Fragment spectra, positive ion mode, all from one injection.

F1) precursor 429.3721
BIG PEAKS: 429.372 [C29H49O2+ precursor], 165.090 [C10H13O2+]
SMALL PEAKS: 275.200, 233.152, 219.138 [C14H19O2+], 205.122 [C13H17O2+], 191.106 [C12H15O2+], 177.091 [C11H13O2+], 175.112 [C12H15O+], 166.094, 164.082 [C10H12O2+•], 163.111 [C11H15O+], 149.096 [C10H13O+], 137.095
Assignment: The ion is C29H49O2+. Estimated probability 0.99. Elutes at 9.7 min.
Candidates, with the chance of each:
  Cc1c(C)c2c(c(C)c1O)C=CC(C)(CCCC(C)CCCC(C)CCCC(C)C)O2 as [M+H]+ 0.12
  Tocopherylquinone, CC1=C(C)C(=O)C(CCC(C)(O)CCCC(C)CCCC(C)CCCC(C)C)=C(C)C1=O as [M+H-H2O]+ 0.09
  Cc1c(C)c2c(c(C)c1O)CCC(C)(CCCC(C)CCCC(C)CCCC(C)(C)O)O2 as [M+H-H2O]+ 0.04
  13-hydroxy-alpha-tocopherol, Cc1c(C)c2c(c(C)c1O)CCC(C)(CCCC(C)CCCC(C)CCCC(C)CO)O2 as [M+H-H2O]+ 0.03
  other 0.72

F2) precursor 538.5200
BIG PEAKS: 520.511, 264.268 [C18H34N+]
MID-SIZE PEAKS: 521.514, 283.282, 282.278 [C18H36NO+], 265.272
SMALL PEAKS: 536.614, 536.572, 536.444, 522.522, 502.498 [C34H64NO+ (2 H2O lost)], 444.374, 403.329, 252.273
Assignment: Level 3: Cer 18:1;O2/16:0 | C34H67NO3 | [M+H]+. Elutes at 9.8 min.

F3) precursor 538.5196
BIG PEAKS: 520.507 [C34H66NO2+ (H2O lost)], 264.268 [C18H34N+]
MID-SIZE PEAKS: 536.441, 521.512, 282.281, 265.272, 252.269 [C17H34N+]
SMALL PEAKS: 536.577, 535.329, 522.524, 503.504, 502.504, 283.285, 266.276
Assignment: Head-group and chain ions give ceramide: Cer 18:1;O2/16:0, C34H67NO3, [M+H]+. Double-bond positions are not determined. Elutes at 9.8 min.

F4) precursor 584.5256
BIG PEAKS: 524.503 [C33H66NO3+ (C2H4O2 lost)]
MID-SIZE PEAKS: 584.531, 566.511 [C35H68NO4+ (H2O lost)], 525.504, 506.493 [C33H64NO2+ (C2H6O3 lost)], 272.259 [C16H34NO2+], 270.280 [C17H36NO+], 253.273, 252.266
SMALL PEAKS: 582.542, 280.294, 271.285, 254.246 [C16H32NO+], 81.068
Assignment: C35H70NO5+; most likely C35H69NO5 as [M+H]+. No structure assigned. Estimated probability 0.95. Elutes at 9.8 min.

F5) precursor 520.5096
BIG PEAKS: 520.508 [C34H66NO2+ precursor], 264.270 [C18H34N+]
MID-SIZE PEAKS: 518.345, 517.337, 502.504, 282.283, 265.274, 256.263 [C16H34NO+], 98.982
SMALL PEAKS: 518.570, 518.500, 518.445, 517.402, 84.045 [C4H6NO+]
Assignment: The ion is C34H66NO2+. Estimated probability 1.00. Elutes at 9.8 min.

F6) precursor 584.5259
BIG PEAKS: 524.502 [C33H66NO3+ (C2H4O2 lost)], 252.269 [C17H34N+]
MID-SIZE PEAKS: 584.527 [C35H70NO5+ precursor], 582.544, 567.554, 566.515 [C35H68NO4+ (H2O lost)], 564.537, 548.540, 525.506, 506.500, 298.307, 272.257 [C16H34NO2+], 270.278 [C17H36NO+], 240.265
Assignment: C35H70NO5+; most likely C35H69NO5 as [M+H]+. No structure assigned. Estimated probability 0.94. Elutes at 9.8 min.

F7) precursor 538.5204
BIG PEAKS: 520.508 [C34H66NO2+ (H2O lost)], 282.280 [C18H36NO+], 264.269 [C18H34N+]
MID-SIZE PEAKS: 538.515 [C34H68NO3+ precursor], 536.504, 536.437, 521.515, 265.272, 252.266
SMALL PEAKS: 502.487, 283.283, 271.271, 133.104, 121.102
Assignment: Level 3: Cer 18:1;O2/16:0 | C34H67NO3 | [M+H]+. Elutes at 9.8 min.

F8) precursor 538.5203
BIG PEAKS: 520.506 [C34H66NO2+ (H2O lost)], 264.267 [C18H34N+]
MID-SIZE PEAKS: 523.523, 521.512, 283.279, 282.278 [C18H36NO+], 265.269, 252.269 [C17H34N+]
SMALL PEAKS: 522.535, 520.457, 503.505, 502.497 [C34H64NO+ (2 H2O lost)], 268.300 [C18H38N+], 243.093
Assignment: [M+H]+ of Cer 18:1;O2/16:0, C34H67NO3 (rule-based lipid annotation). Elutes at 9.9 min.

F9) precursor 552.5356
BIG PEAKS: 534.525 [C35H68NO2+ (H2O lost)], 264.268 [C18H34N+]
MID-SIZE PEAKS: 535.531, 282.280, 265.274
SMALL PEAKS: 550.622, 536.534, 517.512, 516.497, 504.510, 295.203, 266.271, 252.263, 121.103
Assignment: Fragments are those of a ceramide. Mass fits Cer 18:1;O2/17:0, C35H69NO3, as [M+H]+. Elutes at 10.1 min.

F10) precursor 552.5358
BIG PEAKS: 534.525 [C35H68NO2+ (H2O lost)], 264.270
MID-SIZE PEAKS: 535.527, 282.278 [C18H36NO+], 265.274
SMALL PEAKS: 550.633, 536.525, 516.510 [C35H66NO+ (2 H2O lost)], 263.135, 253.265, 252.271, 221.224, 133.095, 87.042
Assignment: Fragments are those of a ceramide. Mass fits Cer 18:1;O2/17:0, C35H69NO3, as [M+H]+. Elutes at 10.1 min.

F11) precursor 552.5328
BIG PEAKS: 534.526 [C35H68NO2+ (H2O lost)], 264.267 [C18H34N+]
MID-SIZE PEAKS: 550.630, 535.532, 265.271, 252.267 [C17H34N+]
SMALL PEAKS: 550.435, 516.515 [C35H66NO+ (2 H2O lost)], 509.032, 342.995, 247.252, 137.167, 133.087, 82.047
Assignment: Lipid: Cer 18:1;O2/17:0 (C35H69NO3, [M+H]+). Elutes at 10.1 min.

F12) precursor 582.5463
BIG PEAKS: 582.546 [C36H72NO4+ precursor], 522.521 [C34H68NO2+ (C2H4O2 lost)]
MID-SIZE PEAKS: 565.542, 564.535 [C36H70NO3+ (H2O lost)], 523.526, 326.305 [C20H40NO2+], 284.293 [C18H38NO+], 266.285 [C18H36N+]
SMALL PEAKS: 580.472, 505.510, 504.512 [C34H66NO+ (C2H6O3 lost)], 344.314 [C20H42NO3+], 285.295, 261.221 [C18H29O+]
Assignment: C36H72NO4+; most likely C36H71NO4 as [M+H]+. No structure assigned. Estimated probability 0.97. Elutes at 10.2 min.
Candidates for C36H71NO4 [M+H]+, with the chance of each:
  CCCCCCCCCCCCCCCC(=O)NC(COC(C)=O)C(O)CCCCCCCCCCCCCCC (in silico) 0.19
  [(2S,3R)-3-hydroxy-2-(octadecanoylamino)hexadecyl] acetate, CCCCCCCCCCCCCCCCCC(=O)NC(COC(C)=O)C(O)CCCCCCCCCCCCC 0.07
  CCCCCCCCCCCCCCCCCC(=O)NC(CO)C(CCCCCCCCCCCCC)OC(C)=O 0.05
  other 0.69

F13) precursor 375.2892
BIG PEAKS: 339.268 [C24H35O+ (2 H2O lost)]
MID-SIZE PEAKS: 375.288 [C24H39O3+ precursor], 358.282, 357.283, 340.270, 321.258 [C24H33+ (3 H2O lost)], 311.271 [C23H35+ (CH2O2 + H2O lost)], 275.200 [C18H27O2+], 229.196 [C17H25+], 201.168, 193.126, 147.115, 131.085 [C10H11+], 81.071
Assignment: The ion is C24H39O3+. Estimated probability 1.00. Elutes at 10.3 min.

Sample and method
Organism: Homo sapiens
Acquired on: maXis
Study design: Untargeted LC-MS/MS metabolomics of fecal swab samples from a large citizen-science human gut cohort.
Material: feces
Extract: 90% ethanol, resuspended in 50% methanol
Clinical group: unhealthy (not otherwise specified)
Data set: AmericanGut3K dataset
